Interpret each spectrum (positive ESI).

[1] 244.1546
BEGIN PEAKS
(209.1173, 100) <C12H17O3+ (H2O + NH3 lost)>
(191.1067, 99) <C12H15O2+ (2 H2O + NH3 lost)>
(151.0755, 68) <C9H11O2+ (C3H11NO2 lost)>
(95.0492, 58) <C6H7O+ (C6H15NO3 lost)>
(127.0755, 45) <C7H11O2+ (C5H11NO2 lost)>
(149.0962, 39) <C10H13O+ (C2H9NO3 lost)>
(163.1118, 34) <C11H15O+ (CH7NO3 lost)>
(107.0856, 32) <C8H11+ (C4H11NO4 lost)>
(227.1275, 30) <C12H19O4+ (NH3 lost)>
(111.0805, 28) <C7H11O+ (C5H11NO3 lost)>
(169.0861, 27) <C9H13O3+ (C3H9NO lost)>
(226.1434, 26) <C12H20NO3+ (H2O lost)>
(170.1178, 26) <C9H16NO2+ (C3H6O2 lost)>
(140.1070, 25)
(109.0649, 24) <C7H9O+ (C5H13NO3 lost)>
(145.1012, 23) <C11H13+ (CH9NO4 lost)>
(121.1013, 22) <C9H13+ (C3H9NO4 lost)>
(167.1070, 19) <C10H15O2+ (C2H7NO2 lost)>
END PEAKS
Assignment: The ion is C12H22NO4+. Eluted at 231 s.

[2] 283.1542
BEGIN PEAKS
(265.1437, 100) <C15H21O4+ (H2O lost)>
(247.1331, 46) <C15H19O3+ (2 H2O lost)>
(99.0441, 45) <C5H7O2+ (C10H16O3 lost)>
(205.1224, 25) <C13H17O2+ (C2H6O3 lost)>
(183.1019, 24) <C10H15O3+ (C5H8O2 lost)>
(109.0649, 22) <C7H9O+ (C8H14O4 lost)>
(161.0962, 21) <C11H13O+ (C4H10O4 lost)>
(123.0805, 21) <C8H11O+ (C7H12O4 lost)>
(165.0910, 18) <C10H13O2+ (C5H10O3 lost)>
(189.0910, 17) <C12H13O2+ (C3H10O3 lost)>
(207.1017, 17) <C12H15O3+ (C3H8O2 lost)>
(229.1226, 16) <C15H17O2+ (3 H2O lost)>
(95.0492, 14) <C6H7O+ (C9H16O4 lost)>
(219.1378, 14) <C14H19O2+ (CH2O2 + H2O lost)>
(145.1013, 14) <C11H13+ (C4H10O5 lost)>
(187.1118, 14) <C13H15O+ (C2H8O4 lost)>
(133.1013, 14) <C10H13+ (C5H10O5 lost)>
(135.0805, 14) <C9H11O+ (C6H12O4 lost)>
END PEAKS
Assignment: The ion is C15H23O5+. Eluted at 227 s.

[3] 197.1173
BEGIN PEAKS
(137.0962, 100) <C9H13O+ (C2H4O2 lost)>
(179.1067, 79) <C11H15O2+ (H2O lost)>
(83.0493, 59) <C5H7O+ (C6H10O2 lost)>
(95.0856, 45) <C7H11+ (C4H6O3 lost)>
(81.0701, 33) <C6H9+ (C5H8O3 lost)>
(95.0492, 31) <C6H7O+ (C5H10O2 lost)>
(119.0856, 29) <C9H11+ (C2H6O3 lost)>
(161.0962, 29) <C11H13O+ (2 H2O lost)>
(139.0754, 29) <C8H11O2+ (C3H6O lost)>
(93.0700, 28) <C7H9+ (C4H8O3 lost)>
(99.0441, 26) <C5H7O2+ (C6H10O lost)>
(121.0649, 24) <C8H9O+ (C3H8O2 lost)>
(123.0804, 19) <C8H11O+ (C3H6O2 lost)>
(197.1169, 18) <C11H17O3+ (precursor)>
(109.0649, 16) <C7H9O+ (C4H8O2 lost)>
(97.0649, 15) <C6H9O+ (C5H8O2 lost)>
(133.1013, 12) <C10H13+ (CH2O2 + H2O lost)>
(79.0544, 10) <C6H7+ (C5H10O3 lost)>
END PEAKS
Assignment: Likely formula C11H16O3 ([M+H]+, ion C11H17O3+). Eluted at 224 s.
Possible structures for C11H16O3 [M+H]+ (probability): Loliolide, CC1(C)CC(O)CC2(C)OC(=O)C=C12: 14% | not listed: 86%

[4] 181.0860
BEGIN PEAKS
(181.0852, 100) <C10H13O3+ (precursor)>
(163.0755, 33) <C10H11O2+ (H2O lost)>
(135.0806, 25) <C9H11O+ (CH2O2 lost)>
(123.0805, 14) <C8H11O+ (C2H2O2 lost)>
(93.0700, 13) <C7H9+ (C3H4O3 lost)>
(139.0755, 12) <C8H11O2+ (C2H2O lost)>
(95.0492, 11) <C6H7O+ (C4H6O2 lost)>
(99.0441, 10) <C5H7O2+ (C5H6O lost)>
(121.1013, 10)
(121.0649, 10) <C8H9O+ (C2H4O2 lost)>
(107.0856, 9) <C8H11+ (C2H2O3 lost)>
(123.0441, 8) <C7H7O2+ (C3H6O lost)>
(141.0547, 8) <C7H9O3+ (C3H4 lost)>
(111.0805, 7) <C7H11O+ (C3H2O2 lost)>
(153.0911, 6) <C9H13O2+ (CO lost)>
(145.1013, 5)
(117.0700, 4) <C9H9+ (CH2O2 + H2O lost)>
(105.0699, 4) <C8H9+ (C2H4O3 lost)>
END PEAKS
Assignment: The ion is C10H13O3+. May be an in-source fragment. Eluted at 225 s.

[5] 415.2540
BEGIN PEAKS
(89.0598, 100) <C4H9O2+>
(133.0860, 63) <C6H13O3+>
(177.1124, 13) <C8H17O4+>
(87.0442, 6) <C4H7O2+>
(380.1410, 3)
(362.1303, 2)
END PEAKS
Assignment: Formula C18H38O10, ion [M+H]+. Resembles Nonaethylene glycol (OCCOCCOCCOCCOCCOCCOCCOCCOCCO) but not peak for peak; possibly an isomer. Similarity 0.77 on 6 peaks. Eluted at 232 s.

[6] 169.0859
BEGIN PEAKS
(111.0441, 100) <C6H7O2+ (C3H6O lost)>
(169.0867, 75) <C9H13O3+ (precursor)>
(123.0804, 62) <C8H11O+ (CH2O2 lost)>
(109.0649, 61) <C7H9O+ (C2H4O2 lost)>
(127.0754, 58) <C7H11O2+ (C2H2O lost)>
(151.0755, 39) <C9H11O2+ (H2O lost)>
(107.0856, 27) <C8H11+ (CH2O3 lost)>
(99.0805, 16) <C6H11O+ (C3H2O2 lost)>
(81.0700, 15) <C6H9+ (C3H4O3 lost)>
(95.0856, 14) <C7H11+ (C2H2O3 lost)>
(141.0910, 11) <C8H13O2+ (CO lost)>
(99.0441, 10) <C5H7O2+ (C4H6O lost)>
(85.0649, 10) <C5H9O+ (C4H4O2 lost)>
(151.1117, 7)
(105.0700, 6) <C8H9+ (CH2O2 + H2O lost)>
(109.1013, 4)
(79.0544, 4) <C6H7+ (C3H6O3 lost)>
(83.0493, 4)
END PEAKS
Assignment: The ion is C9H13O3+. Eluted at 217 s.
Possible structures for C9H12O3 [M+H]+ (probability): 3-methyl-2-(3-oxobutyl)-2H-furan-5-one, CC(=O)CCC1OC(=O)C=C1C: 18% | Epoxyoxophorone, CC1(C)CC(=O)C2OC2(C)C1=O: 4% | 2-(3-oxobutyl)cyclopentane-1,3-dione, CC(=O)CCC1C(=O)CCC1=O: 3% | CC(=O)CCC1=C(C)COC1=O (in silico): 3% | not listed: 72%

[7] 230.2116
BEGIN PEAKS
(230.2116, 100) <C13H28NO2+ (precursor)>
(172.1697, 49) <C10H22NO+ (C3H6O lost)>
(212.2010, 41) <C13H26NO+ (H2O lost)>
(101.0598, 29) <C5H9O2+ (C8H19N lost)>
(130.1592, 20) <C8H20N+ (C5H8O2 lost)>
(83.0493, 20) <C5H7O+ (C8H21NO lost)>
(153.0911, 15)
(195.1017, 15)
(170.1176, 14)
(213.1122, 12)
(155.0704, 10)
(167.1068, 9)
(177.0911, 7)
(99.0441, 7) <C5H7O2+ (C8H21N lost)>
(107.0856, 6) <C8H11+ (C5H17NO2 lost)>
(114.0914, 5) <C6H12NO+ (C7H16O lost)>
(135.0806, 5)
(109.0649, 5) <C7H9O+ (C6H19NO lost)>
END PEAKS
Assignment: Likely formula C13H27NO2 ([M+H]+, ion C13H28NO2+). Eluted at 232 s.

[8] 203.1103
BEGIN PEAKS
(203.1097, 100) <C10H19O2S+ (precursor)>
(127.0577, 50) <C7H11S+ (C3H8O2 lost)>
(135.1169, 38) <C10H15+ (H4O2S lost)>
(185.0995, 24) <C10H17OS+ (H2O lost)>
(93.0700, 15) <C7H9+ (C3H10O2S lost)>
(109.1013, 13) <C8H13+ (C2H6O2S lost)>
(133.1013, 12) <C10H13+ (H6O2S lost)>
(167.0890, 11) <C10H15S+ (2 H2O lost)>
(107.0856, 10) <C8H11+ (C2H8O2S lost)>
(95.0856, 8) <C7H11+ (C3H8O2S lost)>
(123.1169, 6) <C9H15+ (CH4O2S lost)>
(145.0683, 5) <C7H13OS+ (C3H6O lost)>
(81.0701, 5) <C6H9+ (C4H10O2S lost)>
(101.0421, 4) <C5H9S+ (C5H10O2 lost)>
(153.1275, 4) <C10H17O+ (H2OS lost)>
(105.0699, 4) <C8H9+ (C2H10O2S lost)>
(161.0963, 3)
(115.0578, 3) <C6H11S+ (C4H8O2 lost)>
END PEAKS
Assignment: The ion is C10H19O2S+. Eluted at 231 s.

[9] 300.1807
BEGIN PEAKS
(268.1545, 100) <C14H22NO4+ (CH4O lost)>
(300.1807, 72) <C15H26NO5+ (precursor)>
(208.1333, 10) <C12H18NO2+ (C3H8O3 lost)>
(86.0966, 9) <C5H12N+>
(265.1072, 8)
(265.1436, 7) <C15H21O4+ (H2O + NH3 lost)>
(161.0962, 7) <C11H13O+ (C4H13NO4 lost)>
(247.1331, 6) <C15H19O3+ (2 H2O + NH3 lost)>
(143.1179, 6)
(116.1070, 6) <C6H14NO+ (C9H12O4 lost)>
(282.1701, 5) <C15H24NO4+ (H2O lost)>
(111.0441, 5) <C6H7O2+ (C9H19NO3 lost)>
(283.1181, 5)
(247.0966, 4)
(190.1224, 4) <C12H16NO+ (C3H10O4 lost)>
(151.0391, 4) <C8H7O3+ (C7H19NO2 lost)>
(114.0914, 4) <C6H12NO+ (C9H14O4 lost)>
(180.1383, 4)
END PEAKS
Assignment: The ion is C15H26NO5+. Eluted at 221 s.

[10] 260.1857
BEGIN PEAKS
(156.1384, 100) <C9H18NO+ (C4H8O3 lost)>
(260.1860, 35) <C13H26NO4+ (precursor)>
(218.1389, 31) <C10H20NO4+ (C3H6 lost)>
(174.1489, 12) <C9H20NO2+ (C4H6O2 lost)>
(114.0914, 12) <C6H12NO+ (C7H14O3 lost)>
(225.1123, 8)
(103.0390, 8) <C4H7O3+ (C9H19NO lost)>
(142.1591, 7) <C9H20N+ (C4H6O4 lost)>
(242.1751, 6) <C13H24NO3+ (H2O lost)>
(207.1018, 6)
(98.0964, 5) <C6H12N+ (C7H14O4 lost)>
(179.1067, 5) <C11H15O2+ (C2H11NO2 lost)>
(243.1230, 4)
(165.0911, 4)
(99.0441, 3)
(96.0808, 3)
(100.1121, 3)
(207.1379, 2)
END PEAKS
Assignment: The ion is C13H26NO4+. Eluted at 232 s.

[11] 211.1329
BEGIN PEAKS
(99.0441, 100) <C5H7O2+ (C7H12O lost)>
(95.0491, 64) <C6H7O+ (C6H12O2 lost)>
(169.1223, 28) <C10H17O2+ (C2H2O lost)>
(109.0648, 27) <C7H9O+ (C5H10O2 lost)>
(153.0910, 26) <C9H13O2+ (C3H6O lost)>
(135.0804, 18) <C9H11O+ (C3H8O2 lost)>
(151.1118, 13) <C10H15O+ (C2H4O2 lost)>
(151.0755, 11) <C9H11O2+ (C3H8O lost)>
(133.1012, 10) <C10H13+ (C2H6O3 lost)>
(93.0699, 9) <C7H9+ (C5H10O3 lost)>
(175.1118, 9) <C12H15O+ (2 H2O lost)>
(193.0858, 7)
(193.1219, 7) <C12H17O2+ (H2O lost)>
(123.0804, 6) <C8H11O+ (C4H8O2 lost)>
(95.0855, 5) <C7H11+ (C5H8O3 lost)>
(211.1319, 5) <C12H19O3+ (precursor)>
(165.0910, 5) <C10H13O2+ (C2H6O lost)>
(105.0699, 5) <C8H9+ (C4H10O3 lost)>
END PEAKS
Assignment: The ion is C12H19O3+. Eluted at 219 s.

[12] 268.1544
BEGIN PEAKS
(268.1550, 100) <C14H22NO4+ (precursor)>
(208.1332, 12) <C12H18NO2+ (C2H4O2 lost)>
(180.1384, 7) <C11H18NO+ (C3H4O3 lost)>
(151.0391, 7) <C8H7O3+ (C6H15NO lost)>
(136.0394, 7) <C7H6NO2+ (C7H16O2 lost)>
(86.0965, 6) <C5H12N+ (C9H10O4 lost)>
(116.1071, 6) <C6H14NO+ (C8H8O3 lost)>
(190.1224, 5) <C12H16NO+ (C2H6O3 lost)>
(81.0701, 4) <C6H9+ (C8H13NO4 lost)>
(209.1413, 3) <C12H19NO2+•>
(109.0524, 3) <C6H7NO+•>
(162.1278, 3) <C11H16N+ (C3H6O4 lost)>
(109.0646, 3) <C7H9O+ (C7H13NO3 lost)>
(250.1432, 2) <C14H20NO3+ (H2O lost)>
(138.0549, 2) <C7H8NO2+ (C7H14O2 lost)>
(218.1176, 2) <C13H16NO2+ (CH6O2 lost)>
(153.0547, 2) <C8H9O3+ (C6H13NO lost)>
(176.0703, 2)
END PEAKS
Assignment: The ion is C14H22NO4+. Eluted at 222 s.

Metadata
Source given for the study: environmental samples
Instrument: Q Exactive
Preparation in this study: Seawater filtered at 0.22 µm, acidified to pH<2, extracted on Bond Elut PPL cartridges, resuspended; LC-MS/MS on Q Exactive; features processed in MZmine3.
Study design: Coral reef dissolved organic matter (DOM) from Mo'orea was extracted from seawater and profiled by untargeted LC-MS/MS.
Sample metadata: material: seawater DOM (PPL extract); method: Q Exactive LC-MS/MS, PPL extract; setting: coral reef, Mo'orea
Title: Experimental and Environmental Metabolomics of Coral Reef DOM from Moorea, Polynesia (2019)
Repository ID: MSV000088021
